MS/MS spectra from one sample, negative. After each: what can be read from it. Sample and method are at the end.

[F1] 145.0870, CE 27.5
99.0815 100 C6H11O- loss of CH2O2
145.0870 52 C7H13O3- (precursor)
Assignment: Composition C7H13O3-; not identified further.

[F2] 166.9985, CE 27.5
95.0138 100 C5H3O2- loss of C2O3
108.0217 11
123.0088 70
123.0451 10
152.0115 25
166.9985 16 C7H3O5- (precursor)
Assignment: Likely formula C7H4O5 ([M-H]-, ion C7H3O5-).
Ranked candidates for C7H4O5 [M-H]-: O=C(O)C1=CC(=O)C(=O)C(O)=C1, p=0.10; O=C(O)C1=CC(=O)C(O)=CC1=O (in silico), p=0.05; 3-(2,5-dioxofuran-3-yl)prop-2-enoic acid, O=C(O)C=CC1=CC(=O)OC1=O, p=0.04; O=C(O)C1=CC(=O)C2OC2C1=O (in silico), p=0.03; other, p=0.78

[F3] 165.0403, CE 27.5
59.0137 9 C2H3O2-
71.0138 8 C3H3O2- loss of C2H6O4
72.9931 7 C2HO3- loss of C3H8O3
75.0087 52 C2H3O3- loss of C3H6O3
87.0087 100 C3H3O3- loss of C2H6O3
99.0086 13 C4H3O3- loss of CH6O3
101.0245 4 C4H5O3- loss of CH2O2 + H2O
105.0193 82 C3H5O4- loss of C2H4O2
129.0192 6 C5H5O4- loss of 2 H2O
147.0298 11 C5H7O5- loss of H2O
165.0403 80 C5H9O6- (precursor)
Assignment: Composition C5H9O6-; not identified further.

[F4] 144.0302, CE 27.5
72.0091 100 C2H2NO2- loss of C3H4O2
72.0454 5 C3H6NO- loss of C2O3
98.0248 8 C4H4NO2- loss of CH2O2
100.0404 4 C4H6NO2- loss of CO2
102.0559 4
144.0302 11 C5H6NO4- (precursor)
Assignment: Composition C5H6NO4-; not identified further.

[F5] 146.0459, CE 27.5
102.0560 100 C4H8NO2- loss of CO2
128.0353 45 C5H6NO3- loss of H2O
146.0458 22 C5H8NO4- (precursor)
Assignment: glutamic acid, NC(CCC(=O)O)C(=O)O; C5H9NO4, [M-H]-. No standard was run.
Ranked candidates for C5H9NO4 [M-H]-: glutamic acid, NC(CCC(=O)O)C(=O)O, p=0.96; other, p=0.04

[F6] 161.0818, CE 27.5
59.0138 13 C2H3O2-
71.0138 18 C3H3O2- loss of C4H10O2
71.0501 24 C4H7O- loss of C3H6O3
73.0295 10 C3H5O2- loss of C4H8O2
83.0138 4 C4H3O2- loss of C3H10O2
85.0295 16 C4H5O2- loss of C3H8O2
87.0451 14 C4H7O2- loss of C3H6O2
89.0244 4 C3H5O3- loss of C4H8O
99.0451 75 C5H7O2- loss of C2H6O2
115.0401 47 C5H7O3- loss of C2H6O
115.0766 10 C6H11O2- loss of CH2O2
117.0557 34 C5H9O3- loss of C2H4O
131.0350 8 C5H7O4- loss of C2H6
161.0818 100
Assignment: Composition C7H13O4-; not identified further.

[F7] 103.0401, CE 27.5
59.0138 47 C2H3O2- loss of C2H4O
69.9324 10
71.0138 83 C3H3O2- loss of CH4O
72.0091 29
74.0247 34
103.0401 100 C4H7O3- (precursor)
Assignment: Likely formula C4H8O3 ([M-H]-, ion C4H7O3-).
Ranked candidates for C4H8O3 [M-H]-: 1,3-Dihydroxybutan-2-one, CC(O)C(=O)CO, p=0.11; 1-(hydroxymethyl)cyclopropane-1,2-diol, OCC1(O)CC1O (in silico), p=0.05; 3,4-dihydroxybutan-2-one, CC(=O)C(O)CO, p=0.05; other, p=0.79

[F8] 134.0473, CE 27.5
92.0254 7 C4H2N3- loss of CH2N2
107.0364 29 C4H3N4- loss of HCN
134.0473 100 C5H4N5- (precursor)
Assignment: Putatively Adenine (C5H5N5, [M-H]-): Nc1ncnc2[nH]cnc12.

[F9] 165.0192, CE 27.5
121.0295 100 C7H5O2- loss of CO2
165.0191 9 C8H5O4- (precursor)
Assignment: Likely formula C8H6O4 ([M-H]-, ion C8H5O4-).

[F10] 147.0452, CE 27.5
59.0137 26 C2H3O2- loss of C7H4
68.9982 6 C3HO2- loss of C6H6
71.0138 100 C3H3O2- loss of C6H4
75.0088 8
84.9930 6
87.0088 5
89.0244 4
99.0088 38
101.0246 7
103.0401 6
115.0036 42
119.0502 9 C8H7O- loss of CO
147.0449 45 C9H7O2- (precursor)
Assignment: Composition C9H7O2-; not identified further.

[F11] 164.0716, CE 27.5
72.0090 39 C2H2NO2- loss of C7H8
103.0553 6 C8H7- loss of CH3NO2
147.0451 100 C9H7O2- loss of NH3
164.0715 56 C9H10NO2- (precursor)
Assignment: Phenylalanine, C9H11NO2, [M-H]-, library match (level 2). SMILES NC(Cc1ccccc1)C(=O)O.

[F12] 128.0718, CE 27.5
55.0187 1 C3H3O- loss of C3H7NO
57.0344 2 C3H5O- loss of C3H5NO
67.0189 7 C4H3O- loss of C2H7NO
68.9980 1 C3HO2- loss of C3H9N
71.0138 1 C3H3O2- loss of C3H7N
82.0298 1 C4H4NO- loss of C2H6O
85.0295 3 C4H5O2- loss of C2H5N
101.0240 1
128.0717 100 C6H10NO2- (precursor)
Assignment: Ion C6H10NO2-; neutral C6H11NO2, RDBE 2; structure open.

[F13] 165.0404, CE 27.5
59.0138 8 C2H3O2-
71.0137 6 C3H3O2- loss of C2H6O4
72.9930 5 C2HO3- loss of C3H8O3
73.0295 4 C3H5O2- loss of C2H4O4
75.0087 19 C2H3O3- loss of C3H6O3
87.0087 100 C3H3O3- loss of C2H6O3
99.0088 12 C4H3O3- loss of CH6O3
101.0244 4 C4H5O3- loss of CH2O2 + H2O
105.0193 76 C3H5O4- loss of C2H4O2
147.0299 9 C5H7O5- loss of H2O
165.0403 64 C5H9O6- (precursor)
Assignment: Composition C5H9O6-; not identified further.

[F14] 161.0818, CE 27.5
59.0138 25 C2H3O2-
71.0138 28 C3H3O2- loss of C4H10O2
71.0501 24 C4H7O- loss of C3H6O3
73.0294 20 C3H5O2- loss of C4H8O2
83.0138 7 C4H3O2- loss of C3H10O2
85.0295 28 C4H5O2- loss of C3H8O2
87.0451 17 C4H7O2- loss of C3H6O2
99.0452 74 C5H7O2- loss of C2H6O2
115.0400 49 C5H7O3- loss of C2H6O
115.0764 8 C6H11O2- loss of CH2O2
117.0558 32 C5H9O3- loss of C2H4O
131.0350 15 C5H7O4- loss of C2H6
133.0295 11
161.0818 100 C7H13O4- (precursor)
Assignment: Composition C7H13O4-; not identified further.

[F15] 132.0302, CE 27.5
71.0138 58 C3H3O2- loss of CH3NO2
72.9931 11 C2HO3- loss of C2H5NO
88.0404 100 C3H6NO2- loss of CO2
89.0244 5 C3H5O3- loss of HNCO
114.0195 5 C4H4NO3- loss of H2O
115.0037 98 C4H3O4- loss of NH3
132.0302 29 C4H6NO4- (precursor)
Assignment: Aspartic acid, NC(CC(=O)O)C(=O)O; C4H7NO4, [M-H]-. No standard was run. Likely class: Carboxylic acids and derivatives.
Ranked candidates for C4H7NO4 [M-H]-: Aspartic acid, NC(CC(=O)O)C(=O)O, p=0.95; other, p=0.05

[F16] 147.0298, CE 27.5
71.0138 83 C3H3O2- loss of C2H4O3
103.0401 10 C4H7O3- loss of CO2
115.0037 100 C4H3O4- loss of CH4O
147.0300 4 C5H7O5- (precursor)
Assignment: Likely formula C5H8O5 ([M-H]-, ion C5H7O5-).
Ranked candidates for C5H8O5 [M-H]-: 2-methoxybutanedioic acid, COC(CC(=O)O)C(=O)O, p=0.46; COC(=O)C(O)CC(=O)O, p=0.04; other, p=0.50

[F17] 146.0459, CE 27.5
102.0560 100 C4H8NO2- loss of CO2
128.0353 45 C5H6NO3- loss of H2O
146.0458 22 C5H8NO4- (precursor)
Assignment: glutamic acid, NC(CCC(=O)O)C(=O)O; C5H9NO4, [M-H]-. No standard was run. Likely class: Carboxylic acids and derivatives.
Ranked candidates for C5H9NO4 [M-H]-: glutamic acid, NC(CCC(=O)O)C(=O)O, p=0.96; other, p=0.04

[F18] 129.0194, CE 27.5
55.0187 13 C3H3O- loss of C2H2O3
57.0344 43 C3H5O- loss of C2O3
59.0137 5 C2H3O2- loss of C3H2O2
67.0189 34 C4H3O- loss of CH2O3
68.9981 6 C3HO2- loss of C2H4O2
71.0137 100 C3H3O2- loss of C2H2O2
72.9930 6 C2HO3- loss of C3H4O
83.0140 5 C4H3O2- loss of CH2O2
83.0500 7
85.0294 60 C4H5O2- loss of CO2
88.0405 26
96.9928 6 C4HO3- loss of CH4O
101.0241 10 C4H5O3- loss of CO
129.0194 35 C5H5O4- (precursor)
Assignment: Composition C5H5O4-; not identified further.

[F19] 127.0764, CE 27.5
55.0190 9 C3H3O- loss of C4H8O
57.0204 6
71.0138 21 C3H3O2- loss of C4H8
71.0503 12 C4H7O- loss of C3H4O
81.0348 12 C5H5O- loss of C2H6O
83.0138 10 C4H3O2- loss of C3H8
83.0503 30 C5H7O- loss of C2H4O
85.0296 54 C4H5O2- loss of C3H6
99.0086 15
99.0450 13 C5H7O2- loss of C2H4
109.0293 8
110.9088 8
117.1105 7
127.0765 100 C7H11O2- (precursor)
Assignment: Likely formula C7H12O2 ([M-H]-, ion C7H11O2-).
Ranked candidates for C7H12O2 [M-H]-: Cyclohexanecarboxylic acid, O=C(O)C1CCCCC1, p=0.22; 4-Heptenoic acid, CCC=CCCC(=O)O, p=0.05; 1-methylcyclopentanecarboxylic acid, CC1(C(=O)O)CCCC1, p=0.05; other, p=0.68

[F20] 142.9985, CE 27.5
53.0031 18 C3HO- loss of C2H2O4
59.0137 11 C2H3O2- loss of C3O3
71.0138 48 C3H3O2- loss of C2O3
72.0090 7
82.0297 11
85.0294 15
87.0085 12 C3H3O3- loss of C2O2
96.9929 14 C4HO3- loss of CH2O2
100.0405 7
112.9882 22 C4HO4- loss of CH2O
124.9880 45
125.0244 7
140.9830 8
142.9986 100 C5H3O5- (precursor)
Assignment: Composition C5H3O5-; not identified further.

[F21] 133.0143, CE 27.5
71.0138 62 C3H3O2- loss of CH2O3
72.9930 15 C2HO3- loss of C2H4O2
89.0245 8 C3H5O3- loss of CO2
115.0037 100 C4H3O4- loss of H2O
133.0143 28 C4H5O5- (precursor)
Assignment: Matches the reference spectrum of Malic acid. Formula C4H6O5, ion [M-H]-, structure O=C(O)CC(O)C(=O)O.

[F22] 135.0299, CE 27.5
59.0137 10 C2H3O2- acetate or sugar cross-ring ion
71.0138 12 C3H3O2- loss of CH2O2 + H2O
72.9931 15 C2HO3- loss of C2H6O2
73.0179 5
75.0087 100 C2H3O3- loss of C2H4O2
87.0087 6 C3H3O3- loss of CH4O2
89.0244 7 C3H5O3- loss of CH2O2
115.0038 4
117.0078 16
135.0297 36 C4H7O5- (precursor)
Assignment: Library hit: Threonic acid; C4H8O5; [M-H]-; O=C(O)C(O)C(O)CO.

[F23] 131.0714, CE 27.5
71.0138 8 C3H3O2- loss of C3H8O
73.0294 20 C3H5O2- loss of C3H6O
85.0296 7 C4H5O2- loss of C2H6O
85.0659 100 C5H9O- loss of CH2O2
131.0714 53 C6H11O3- (precursor)
Assignment: Composition C6H11O3-; not identified further.

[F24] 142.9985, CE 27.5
53.0030 15 C3HO- loss of C2H2O4
59.0137 11 C2H3O2- loss of C3O3
71.0138 43 C3H3O2- loss of C2O3
72.0090 23
85.0294 9
87.0087 9 C3H3O3- loss of C2O2
96.9928 13 C4HO3- loss of CH2O2
99.0452 11
102.0559 14
111.0089 10
112.9882 24 C4HO4- loss of CH2O
124.9880 48
140.9829 8
142.9986 100 C5H3O5- (precursor)
Assignment: Composition C5H3O5-; not identified further.

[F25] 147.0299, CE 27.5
71.0138 100 C3H3O2- loss of C2H4O3
72.9931 7 C2HO3- loss of C3H6O2
87.0088 6 C3H3O3- loss of C2H4O2
103.0399 11 C4H7O3- loss of CO2
115.0036 90 C4H3O4- loss of CH4O
147.0298 7 C5H7O5- (precursor)
Assignment: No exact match. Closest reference: Malic acid, O=C(O)CC(O)C(=O)O ([M-H]- 133.0142), shifted by +14.0157 (+CH2). So [M-H]- of C5H8O5. Suggests one more CH2 (methylated form or homolog).

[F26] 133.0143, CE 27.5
71.0138 60 C3H3O2- loss of CH2O3
72.9930 18 C2HO3- loss of C2H4O2
89.0245 8 C3H5O3- loss of CO2
115.0037 100 C4H3O4- loss of H2O
133.0143 28 C4H5O5- (precursor)
Assignment: Putatively Malic acid (C4H6O5, [M-H]-): O=C(O)CC(O)C(=O)O.

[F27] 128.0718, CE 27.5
55.0186 1 C3H3O- loss of C3H7NO
57.0344 2 C3H5O- loss of C3H5NO
67.0190 5 C4H3O- loss of C2H7NO
68.9980 1 C3HO2- loss of C3H9N
71.0139 1 C3H3O2- loss of C3H7N
82.0299 1 C4H4NO- loss of C2H6O
83.0137 1 C4H3O2- loss of C2H7N
85.0294 2 C4H5O2- loss of C2H5N
101.0242 1
128.0717 100 C6H10NO2- (precursor)
Assignment: Likely formula C6H11NO2 ([M-H]-, ion C6H10NO2-).

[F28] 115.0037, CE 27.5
71.0138 100 C3H3O2- loss of CO2
71.0500 5
115.0039 8 C4H3O4- (precursor)
Assignment: Likely formula C4H4O4 ([M-H]-, ion C4H3O4-).
Ranked candidates for C4H4O4 [M-H]-: Fumaric acid, O=C(O)C=CC(=O)O, p=0.48; 3-hydroxy-4-oxobut-2-enoic acid, O=CC(O)=CC(=O)O, p=0.06; 3,4-dioxobutanoic acid, O=CC(=O)CC(=O)O, p=0.04; other, p=0.42

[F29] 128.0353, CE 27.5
67.0188 5 C4H3O- loss of CH3NO2
82.0298 4 C4H4NO- loss of CH2O2
83.0197 1
85.0294 11 C4H5O2- loss of HNCO
96.9931 2 C4HO3- loss of CH5N
128.0353 100 C5H6NO3- (precursor)
Assignment: Composition C5H6NO3-; not identified further.

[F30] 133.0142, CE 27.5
71.0138 60 C3H3O2- loss of CH2O3
72.9931 16 C2HO3- loss of C2H4O2
89.0247 7 C3H5O3- loss of CO2
115.0037 100 C4H3O4- loss of H2O
116.0069 4
133.0142 32 C4H5O5- (precursor)
Assignment: Composition C4H5O5-; not identified further. Likely class: Hydroxy acids and derivatives.

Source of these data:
Source given for the study: Coffea arabica
Acquired on: Q Exactive
Study: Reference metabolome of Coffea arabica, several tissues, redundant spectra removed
